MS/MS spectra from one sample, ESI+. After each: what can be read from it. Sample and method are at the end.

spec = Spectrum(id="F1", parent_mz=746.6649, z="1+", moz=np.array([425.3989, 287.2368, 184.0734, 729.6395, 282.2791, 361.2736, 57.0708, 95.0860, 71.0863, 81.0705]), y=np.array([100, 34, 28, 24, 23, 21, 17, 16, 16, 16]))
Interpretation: Peaks explained: 729.6395 C47H85O5+, 425.3989 C27H53O3+, 282.2791 C18H36NO+. Composition C47H88NO5+; not identified further. Confidence 0.99. Elutes at 21.5 min.

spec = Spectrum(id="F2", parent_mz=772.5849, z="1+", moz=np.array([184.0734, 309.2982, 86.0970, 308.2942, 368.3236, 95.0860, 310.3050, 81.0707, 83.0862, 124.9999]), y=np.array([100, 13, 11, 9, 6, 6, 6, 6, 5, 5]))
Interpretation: Main product ions: 95.0860 C7H11+, 86.0970 C5H12N+, 81.0707 C6H9+. Composition C43H83NO8P+; not identified further. Confidence 0.93. Elutes at 21.5 min.

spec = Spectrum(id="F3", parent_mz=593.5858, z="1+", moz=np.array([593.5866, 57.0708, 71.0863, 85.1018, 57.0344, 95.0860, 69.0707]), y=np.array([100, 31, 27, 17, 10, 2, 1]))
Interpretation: Composition C39H77O3+; not identified further. Another ion of the same compound would help confirm this. Confidence 0.97. Elutes at 21.5 min.

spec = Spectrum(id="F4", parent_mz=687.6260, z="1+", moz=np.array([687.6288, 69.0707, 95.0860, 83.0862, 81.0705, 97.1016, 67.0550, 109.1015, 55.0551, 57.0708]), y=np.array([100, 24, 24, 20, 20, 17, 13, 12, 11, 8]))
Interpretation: Fragments: 95.0860 C7H11+, 69.0707 C5H9+. Ion C45H83O4+, likely [M+H-H2O]+ of C45H84O5; structure open. Confidence 0.93. Elutes at 21.5 min.

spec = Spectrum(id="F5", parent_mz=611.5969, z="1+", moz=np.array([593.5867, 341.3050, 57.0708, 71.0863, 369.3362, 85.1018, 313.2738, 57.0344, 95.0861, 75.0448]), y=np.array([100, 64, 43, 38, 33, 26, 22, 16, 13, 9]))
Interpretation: Assigned ions: 593.5867 C39H77O3+, 341.3050 C21H41O3+, 71.0863 C5H11+, 57.0708 C4H9+. Composition C39H79O4+; not identified further. Confidence 1.00. Elutes at 21.5 min.

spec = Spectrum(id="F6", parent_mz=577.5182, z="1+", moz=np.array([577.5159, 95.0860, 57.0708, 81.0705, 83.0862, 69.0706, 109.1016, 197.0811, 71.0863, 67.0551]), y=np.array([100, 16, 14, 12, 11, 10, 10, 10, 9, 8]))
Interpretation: No confident match or formula. Elutes at 21.5 min.

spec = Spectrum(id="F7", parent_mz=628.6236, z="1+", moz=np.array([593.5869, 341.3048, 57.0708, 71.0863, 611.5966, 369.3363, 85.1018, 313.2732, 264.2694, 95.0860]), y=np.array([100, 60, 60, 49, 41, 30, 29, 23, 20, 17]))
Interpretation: Peaks explained: 593.5869 C39H77O3+, 264.2694 C18H34N+, 95.0860 C7H11+, 85.1018 C6H13+, 71.0863 C5H11+, 57.0708 C4H9+. Ion C39H82NO4+, likely [M+NH4]+ of C39H78O4; structure open. Confidence 0.98. Elutes at 21.5 min.

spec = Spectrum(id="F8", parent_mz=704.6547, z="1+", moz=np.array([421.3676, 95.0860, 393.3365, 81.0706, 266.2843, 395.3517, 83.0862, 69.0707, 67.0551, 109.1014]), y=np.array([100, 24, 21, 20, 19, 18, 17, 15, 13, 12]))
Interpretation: Peaks explained: 421.3676 C27H49O3+, 393.3365 C25H45O3+, 95.0860 C7H11+, 81.0706 C6H9+. Ion formula probably C45H86NO4+. Confidence 0.59. Elutes at 21.5 min.
Candidates for C45H86NO4 [M]+, with the chance of each: 2,3-bis[[(E)-octadec-9-enoyl]oxy]propyl-triethylazanium, CCCCCCCCC=CCCCCCCCC(=O)OCC(C[N+](CC)(CC)CC)OC(=O)CCCCCCCC=CCCCCCCCC 0.19 | something else 0.81

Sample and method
Species: Mus musculus
MS platform: Q Exactive
Preparation in this study: Mouse whole brain chloroform lipid extract diluted 3x; reverse phase LC, Q Exactive, positive electrospray, MS/MS with inclusion list at several collision energies.
Study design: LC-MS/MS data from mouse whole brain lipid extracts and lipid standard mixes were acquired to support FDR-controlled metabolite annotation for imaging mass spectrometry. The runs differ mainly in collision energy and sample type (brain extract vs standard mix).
Genotype: wild type
Extract: chloroform lipid extract, 3x diluted
Material: whole brain
Method: reverse phase LC, Q Exactive, positive mode
Project: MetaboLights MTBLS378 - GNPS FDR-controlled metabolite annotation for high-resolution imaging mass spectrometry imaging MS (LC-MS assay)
